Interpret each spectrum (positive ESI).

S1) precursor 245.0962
strong (>30%): 181.0975 [C9H13N2O2+ loss of CH4OS]
medium (5-30%): 125.0706 [C6H9N2O+] 182.1010 245.0970 [precursor]
weak (<5%): 86.0957 88.0393 132.1017 153.0667 153.1016 166.0848 201.1236 [C9H17N2O3+ loss of CS] 212.0916 227.0843 229.1209
Call: The ion is C10H17N2O3S+. Likely class: Carboxylic acids and derivatives. Confidence 1.00. Observed at 33 s.

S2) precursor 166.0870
strong (>30%): 120.0804 [C8H10N+ loss of CH2O2]
medium (5-30%): 84.9598 102.9692 121.0821 124.0890 149.0524
weak (<5%): 84.9460 93.0451 93.0691 103.0502 107.0329 107.0485 120.9800 123.0906 125.0669 125.0860 125.9855 129.1032 131.0501 132.0470 135.0910 139.1233 140.0449 143.9980 145.0554 147.0894 150.0717 150.1262
Call: The ion is C9H12NO2+. Confidence 1.00. Observed at 261 s.
Candidates, with the chance of each: Cinnamic acid, O=C(O)C=Cc1ccccc1 as [M+NH4]+ (25%) | Phenylalanine, NC(Cc1ccccc1)C(=O)O as [M+H]+ (16%) | other (59%)

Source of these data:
Organism: Escherichia coli
Mass spectrometer: maXis 4G
Preparation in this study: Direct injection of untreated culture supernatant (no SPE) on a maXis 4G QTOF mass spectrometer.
This injection: method: direct injection, maXis 4G; extract: untreated, no SPE; setting: American Gut bloom isolates; material: culture supernatant
Study: AMG Bloom Attack untreated supernatant
Accession: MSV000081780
